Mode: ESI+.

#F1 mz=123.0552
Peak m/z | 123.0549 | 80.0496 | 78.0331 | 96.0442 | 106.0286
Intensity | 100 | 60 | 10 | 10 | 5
ion | C6H7N2O+ precursor | C5H6N+ loss of HNCO | C5H4N+ loss of CH3NO | C5H6NO+ loss of HCN | C6H4NO+ loss of NH3
Annotation: Best structure, with high confidence: Nicotinamide, NC(=O)c1cccnc1 (C6H6N2O, [M+H]+). Retention time: 83 s.
Chance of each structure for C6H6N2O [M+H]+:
Nicotinamide, NC(=O)c1cccnc1 (0.90)
not listed (0.10)

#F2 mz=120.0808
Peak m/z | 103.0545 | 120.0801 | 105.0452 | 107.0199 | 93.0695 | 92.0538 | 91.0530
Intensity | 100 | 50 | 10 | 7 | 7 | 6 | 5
ion | C8H7+ loss of NH3 | C8H10N+ precursor | - | - | C7H9+ loss of HCN | - | C7H7+ loss of CH3N
Annotation: Ion formula C8H10N+; adduct and structure open. Retention time: 80 s.

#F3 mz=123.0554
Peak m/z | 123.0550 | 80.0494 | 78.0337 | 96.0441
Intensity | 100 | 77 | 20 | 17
ion | C6H7N2O+ precursor | C5H6N+ loss of HNCO | C5H4N+ loss of CH3NO | C5H6NO+ loss of HCN
Annotation: Best structure, with high confidence: Nicotinamide, NC(=O)c1cccnc1 (C6H6N2O, [M+H]+). Retention time: 96 s.
Chance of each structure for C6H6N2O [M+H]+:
Nicotinamide, NC(=O)c1cccnc1 (0.91)
not listed (0.09)

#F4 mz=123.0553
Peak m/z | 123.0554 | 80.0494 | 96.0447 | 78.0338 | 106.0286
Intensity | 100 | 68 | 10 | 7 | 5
ion | C6H7N2O+ precursor | C5H6N+ loss of HNCO | C5H6NO+ loss of HCN | C5H4N+ loss of CH3NO | C6H4NO+ loss of NH3
Annotation: Best structure, with high confidence: Nicotinamide, NC(=O)c1cccnc1 (C6H6N2O, [M+H]+). Likely class: Pyridines and derivatives. Retention time: 82 s.
Chance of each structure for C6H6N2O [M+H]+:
Nicotinamide, NC(=O)c1cccnc1 (0.90)
not listed (0.10)

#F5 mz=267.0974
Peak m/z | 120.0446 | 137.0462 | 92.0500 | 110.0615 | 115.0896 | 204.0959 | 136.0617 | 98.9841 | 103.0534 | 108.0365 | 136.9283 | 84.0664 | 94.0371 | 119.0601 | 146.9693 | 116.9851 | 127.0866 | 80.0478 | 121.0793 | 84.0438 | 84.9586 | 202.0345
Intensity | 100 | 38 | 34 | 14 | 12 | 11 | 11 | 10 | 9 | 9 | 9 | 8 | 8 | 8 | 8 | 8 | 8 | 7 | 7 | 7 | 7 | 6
ion | C7H6NO+ | C7H7NO2+• | C6H6N+ | - | - | - | - | - | C8H7+ | - | - | - | - | C7H7N2+ | - | - | C6H11N2O+ | - | - | C4H6NO+ | - | -
Annotation: C12H15N2O5+; most likely C12H14N2O5 as [M+H]+. No structure assigned. Retention time: 73 s.
Chance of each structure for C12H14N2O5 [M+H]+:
Aminobenzoyl-glutamate, Nc1ccc(C(=O)NC(CCC(=O)O)C(=O)O)cc1 (0.34)
2-[(2-pyridin-2-ylacetyl)amino]pentanedioic acid, O=C(O)CCC(NC(=O)Cc1ccccn1)C(=O)O (0.03)
not listed (0.63)

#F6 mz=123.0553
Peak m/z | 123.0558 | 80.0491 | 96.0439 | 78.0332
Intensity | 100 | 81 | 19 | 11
ion | C6H7N2O+ precursor | C5H6N+ loss of HNCO | C5H6NO+ loss of HCN | C5H4N+ loss of CH3NO
Annotation: Best structure, with high confidence: Nicotinamide, NC(=O)c1cccnc1 (C6H6N2O, [M+H]+). Retention time: 93 s.
Chance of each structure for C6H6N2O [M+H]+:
Nicotinamide, NC(=O)c1cccnc1 (0.91)
not listed (0.09)

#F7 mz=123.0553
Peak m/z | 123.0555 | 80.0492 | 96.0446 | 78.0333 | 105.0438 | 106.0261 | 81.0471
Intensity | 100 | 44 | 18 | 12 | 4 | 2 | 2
ion | C6H7N2O+ precursor | C5H6N+ loss of HNCO | C5H6NO+ loss of HCN | C5H4N+ loss of CH3NO | C6H5N2+ loss of H2O | - | -
Annotation: Best structure, with high confidence: Nicotinamide, NC(=O)c1cccnc1 (C6H6N2O, [M+H]+). Retention time: 79 s.
Chance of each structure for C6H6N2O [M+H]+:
Nicotinamide, NC(=O)c1cccnc1 (0.90)
not listed (0.10)

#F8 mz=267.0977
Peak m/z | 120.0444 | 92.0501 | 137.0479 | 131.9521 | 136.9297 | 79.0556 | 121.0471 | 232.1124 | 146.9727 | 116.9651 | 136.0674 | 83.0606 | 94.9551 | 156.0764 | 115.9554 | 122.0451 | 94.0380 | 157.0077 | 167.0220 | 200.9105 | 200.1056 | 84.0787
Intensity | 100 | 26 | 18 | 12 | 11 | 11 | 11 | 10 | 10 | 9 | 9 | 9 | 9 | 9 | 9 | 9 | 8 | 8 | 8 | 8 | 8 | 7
ion | C7H6NO+ | C6H6N+ | C7H7NO2+• | - | - | - | - | - | - | - | - | C4H7N2+ | - | - | - | C3H8NO4+ | - | - | - | - | - | -
Annotation: C12H15N2O5+; most likely C12H14N2O5 as [M+H]+. No structure assigned. Retention time: 76 s.
Chance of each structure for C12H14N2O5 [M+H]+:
Aminobenzoyl-glutamate, Nc1ccc(C(=O)NC(CCC(=O)O)C(=O)O)cc1 (0.38)
not listed (0.62)

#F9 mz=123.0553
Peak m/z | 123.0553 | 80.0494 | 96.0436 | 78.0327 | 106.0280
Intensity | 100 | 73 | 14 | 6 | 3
ion | C6H7N2O+ precursor | C5H6N+ loss of HNCO | C5H6NO+ loss of HCN | C5H4N+ loss of CH3NO | C6H4NO+ loss of NH3
Annotation: Best structure, with high confidence: Nicotinamide, NC(=O)c1cccnc1 (C6H6N2O, [M+H]+). Retention time: 101 s.
Chance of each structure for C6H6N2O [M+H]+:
Nicotinamide, NC(=O)c1cccnc1 (0.91)
not listed (0.09)

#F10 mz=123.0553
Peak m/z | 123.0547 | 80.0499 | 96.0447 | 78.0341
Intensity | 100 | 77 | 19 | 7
ion | C6H7N2O+ precursor | C5H6N+ loss of HNCO | C5H6NO+ loss of HCN | C5H4N+ loss of CH3NO
Annotation: Best structure, with high confidence: Nicotinamide, NC(=O)c1cccnc1 (C6H6N2O, [M+H]+). Likely class: Pyridines and derivatives. Retention time: 78 s.
Chance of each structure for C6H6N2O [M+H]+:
Nicotinamide, NC(=O)c1cccnc1 (0.91)
not listed (0.09)

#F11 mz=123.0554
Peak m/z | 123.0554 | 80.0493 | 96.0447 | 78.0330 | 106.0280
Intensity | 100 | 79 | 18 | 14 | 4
ion | C6H7N2O+ precursor | C5H6N+ loss of HNCO | C5H6NO+ loss of HCN | C5H4N+ loss of CH3NO | C6H4NO+ loss of NH3
Annotation: Best structure, with high confidence: Nicotinamide, NC(=O)c1cccnc1 (C6H6N2O, [M+H]+). Likely class: Pyridines and derivatives. Retention time: 95 s.
Chance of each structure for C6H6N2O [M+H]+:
Nicotinamide, NC(=O)c1cccnc1 (0.91)
not listed (0.09)

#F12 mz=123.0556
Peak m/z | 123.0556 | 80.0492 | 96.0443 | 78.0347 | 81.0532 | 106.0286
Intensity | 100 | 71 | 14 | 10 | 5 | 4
ion | C6H7N2O+ precursor | C5H6N+ loss of HNCO | C5H6NO+ loss of HCN | C5H4N+ loss of CH3NO | - | C6H4NO+ loss of NH3
Annotation: Best structure, with high confidence: Nicotinamide, NC(=O)c1cccnc1 (C6H6N2O, [M+H]+). Retention time: 89 s.
Chance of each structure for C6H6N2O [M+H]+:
Nicotinamide, NC(=O)c1cccnc1 (0.91)
not listed (0.09)

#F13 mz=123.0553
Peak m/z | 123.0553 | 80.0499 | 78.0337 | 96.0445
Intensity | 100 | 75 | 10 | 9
ion | C6H7N2O+ precursor | C5H6N+ loss of HNCO | C5H4N+ loss of CH3NO | C5H6NO+ loss of HCN
Annotation: Best structure, with high confidence: Nicotinamide, NC(=O)c1cccnc1 (C6H6N2O, [M+H]+). Likely class: Pyridines and derivatives. Retention time: 88 s.
Chance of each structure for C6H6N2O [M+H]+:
Nicotinamide, NC(=O)c1cccnc1 (0.90)
not listed (0.10)

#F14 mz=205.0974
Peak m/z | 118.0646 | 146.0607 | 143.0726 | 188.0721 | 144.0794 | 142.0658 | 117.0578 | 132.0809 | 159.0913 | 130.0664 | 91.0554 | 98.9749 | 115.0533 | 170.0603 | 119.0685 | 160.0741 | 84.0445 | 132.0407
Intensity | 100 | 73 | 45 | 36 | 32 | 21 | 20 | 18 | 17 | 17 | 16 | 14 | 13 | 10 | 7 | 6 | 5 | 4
ion | C8H8N+ loss of C3H5NO2 | C9H8NO+ loss of C2H5NO | C10H9N+• | - | - | C10H8N+ loss of CH5NO2 | C8H7N+• | C9H10N+ loss of C2H3NO2 | C10H11N2+ loss of CH2O2 | - | - | - | C9H7+ loss of C2H6N2O2 | C11H8NO+ loss of H2O + NH3 | - | - | C4H6NO+ | -
Annotation: Ion formula C11H13N2O2+; adduct and structure open. Likely class: Indoles and derivatives. Retention time: 86 s.
Chance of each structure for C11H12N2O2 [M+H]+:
Tryptophan, NC(Cc1c[nH]c2ccccc12)C(=O)O (0.23)
not listed (0.77)

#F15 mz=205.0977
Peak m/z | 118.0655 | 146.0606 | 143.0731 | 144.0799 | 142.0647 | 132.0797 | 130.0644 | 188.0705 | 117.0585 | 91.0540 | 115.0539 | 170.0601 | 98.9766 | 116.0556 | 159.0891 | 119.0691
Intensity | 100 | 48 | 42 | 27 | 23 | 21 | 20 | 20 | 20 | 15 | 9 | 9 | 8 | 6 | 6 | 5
ion | C8H8N+ (*c1c[nH]c2ccccc12) | C9H8NO+ loss of C2H5NO | C10H9N+• | C10H10N+ loss of CH3NO2 | C10H8N+ loss of CH5NO2 | C9H10N+ (*Cc1c[nH]c2ccccc12) | C9H8N+ indolylmethyl (quinolinium) | C11H10NO2+ loss of NH3 | - | C7H7+ | C9H7+ loss of C2H6N2O2 | C11H8NO+ loss of H2O + NH3 | - | - | - | -
Annotation: [M+H]+ of Tryptophan (C11H12N2O2); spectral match. NC(Cc1c[nH]c2ccccc12)C(=O)O. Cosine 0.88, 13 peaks. Retention time: 85 s.

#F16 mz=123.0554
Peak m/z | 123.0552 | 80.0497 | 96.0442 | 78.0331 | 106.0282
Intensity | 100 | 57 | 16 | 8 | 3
ion | C6H7N2O+ precursor | C5H6N+ loss of HNCO | C5H6NO+ loss of HCN | C5H4N+ loss of CH3NO | C6H4NO+ loss of NH3
Annotation: Best structure, with high confidence: Nicotinamide, NC(=O)c1cccnc1 (C6H6N2O, [M+H]+). Likely class: Pyridines and derivatives. Retention time: 80 s.
Chance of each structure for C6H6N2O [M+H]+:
Nicotinamide, NC(=O)c1cccnc1 (0.91)
not listed (0.09)

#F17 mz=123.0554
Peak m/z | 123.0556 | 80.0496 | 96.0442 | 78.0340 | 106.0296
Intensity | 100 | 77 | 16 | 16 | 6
ion | C6H7N2O+ precursor | C5H6N+ loss of HNCO | C5H6NO+ loss of HCN | C5H4N+ loss of CH3NO | C6H4NO+ loss of NH3
Annotation: Best structure, with high confidence: Nicotinamide, NC(=O)c1cccnc1 (C6H6N2O, [M+H]+). Retention time: 65 s.
Chance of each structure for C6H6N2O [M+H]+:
Nicotinamide, NC(=O)c1cccnc1 (0.91)
not listed (0.09)

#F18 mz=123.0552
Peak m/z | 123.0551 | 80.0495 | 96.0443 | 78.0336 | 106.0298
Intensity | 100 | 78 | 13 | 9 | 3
ion | C6H7N2O+ precursor | C5H6N+ loss of HNCO | C5H6NO+ loss of HCN | C5H4N+ loss of CH3NO | C6H4NO+ loss of NH3
Annotation: Ion formula C6H7N2O+; adduct and structure open. Retention time: 70 s.

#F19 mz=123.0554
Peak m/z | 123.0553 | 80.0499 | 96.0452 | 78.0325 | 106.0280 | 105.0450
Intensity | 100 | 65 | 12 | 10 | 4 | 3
ion | C6H7N2O+ precursor | C5H6N+ loss of HNCO | C5H6NO+ loss of HCN | - | C6H4NO+ loss of NH3 | C6H5N2+ loss of H2O
Annotation: Best structure, with high confidence: Nicotinamide, NC(=O)c1cccnc1 (C6H6N2O, [M+H]+). Likely class: Pyridines and derivatives. Retention time: 73 s.
Chance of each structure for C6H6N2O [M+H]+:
Nicotinamide, NC(=O)c1cccnc1 (0.91)
not listed (0.09)

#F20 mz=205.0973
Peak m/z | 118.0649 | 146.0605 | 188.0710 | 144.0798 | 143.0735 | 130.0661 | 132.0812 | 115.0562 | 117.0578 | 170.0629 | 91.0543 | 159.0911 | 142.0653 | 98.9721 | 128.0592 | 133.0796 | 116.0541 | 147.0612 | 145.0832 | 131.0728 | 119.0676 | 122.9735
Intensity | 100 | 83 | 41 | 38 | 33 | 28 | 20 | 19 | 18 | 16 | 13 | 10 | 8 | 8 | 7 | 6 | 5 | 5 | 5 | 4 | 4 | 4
ion | C8H8N+ (*c1c[nH]c2ccccc12) | C9H8NO+ loss of C2H5NO | C11H10NO2+ loss of NH3 | C10H10N+ loss of CH3NO2 | C10H9N+• | C9H8N+ indolylmethyl (quinolinium) | C9H10N+ (*Cc1c[nH]c2ccccc12) | - | C8H7N+• | - | C7H7+ | C10H11N2+ tryptophan immonium | C10H8N+ loss of CH5NO2 | - | - | - | - | - | - | - | - | -
Annotation: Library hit: Tryptophan; C11H12N2O2; [M+H]+; NC(Cc1c[nH]c2ccccc12)C(=O)O. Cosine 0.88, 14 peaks. Retention time: 87 s.

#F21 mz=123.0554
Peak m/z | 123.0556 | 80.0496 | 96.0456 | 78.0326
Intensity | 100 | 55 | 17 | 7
ion | C6H7N2O+ precursor | C5H6N+ loss of HNCO | - | C5H4N+ loss of CH3NO
Annotation: Best structure, with high confidence: Nicotinamide, NC(=O)c1cccnc1 (C6H6N2O, [M+H]+). Likely class: Pyridines and derivatives. Retention time: 90 s.
Chance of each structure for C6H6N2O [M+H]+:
Nicotinamide, NC(=O)c1cccnc1 (0.91)
not listed (0.09)

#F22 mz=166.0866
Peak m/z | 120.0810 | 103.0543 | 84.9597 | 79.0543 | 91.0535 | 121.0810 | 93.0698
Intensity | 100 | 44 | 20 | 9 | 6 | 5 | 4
ion | C8H10N+ phenylalanine immonium | C8H7+ loss of CH5NO2 | - | C6H7+ (*c1ccccc1) | C7H7+ benzyl/tropylium | - | C7H9+ (*Cc1ccccc1)
Annotation: Level 2: Phenylalanine | C9H11NO2 | [M+H]+ | NC(Cc1ccccc1)C(=O)O Isomers are not excluded. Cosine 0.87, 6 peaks. Retention time: 100 s.

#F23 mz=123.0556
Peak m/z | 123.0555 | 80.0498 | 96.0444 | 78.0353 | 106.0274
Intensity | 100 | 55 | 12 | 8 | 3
ion | C6H7N2O+ precursor | C5H6N+ loss of HNCO | C5H6NO+ loss of HCN | - | -
Annotation: Best structure, with high confidence: Nicotinamide, NC(=O)c1cccnc1 (C6H6N2O, [M+H]+). Retention time: 72 s.
Chance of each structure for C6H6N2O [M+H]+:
Nicotinamide, NC(=O)c1cccnc1 (0.91)
not listed (0.09)

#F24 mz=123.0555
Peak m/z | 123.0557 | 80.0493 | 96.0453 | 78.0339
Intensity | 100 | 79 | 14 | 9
ion | C6H7N2O+ precursor | C5H6N+ loss of HNCO | C5H6NO+ loss of HCN | C5H4N+ loss of CH3NO
Annotation: Ion formula C6H7N2O+; adduct and structure open. Retention time: 71 s.

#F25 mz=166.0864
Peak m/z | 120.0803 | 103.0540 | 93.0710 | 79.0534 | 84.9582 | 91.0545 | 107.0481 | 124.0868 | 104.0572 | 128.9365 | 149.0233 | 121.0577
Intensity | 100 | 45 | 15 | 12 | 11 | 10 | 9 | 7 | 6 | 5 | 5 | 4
ion | C8H10N+ phenylalanine immonium | C8H7+ loss of CH5NO2 | C7H9+ (*Cc1ccccc1) | C6H7+ (*c1ccccc1) | - | C7H7+ benzyl/tropylium | C7H7O+ loss of C2H5NO | - | - | - | - | -
Annotation: Best structure, with high confidence: Phenylalanine, NC(Cc1ccccc1)C(=O)O (C9H11NO2, [M+H]+). Retention time: 102 s.
Chance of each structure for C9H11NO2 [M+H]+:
Phenylalanine, NC(Cc1ccccc1)C(=O)O (0.92)
not listed (0.08)

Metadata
Organism or sample type: Mus musculus
Instrument: maXis
Data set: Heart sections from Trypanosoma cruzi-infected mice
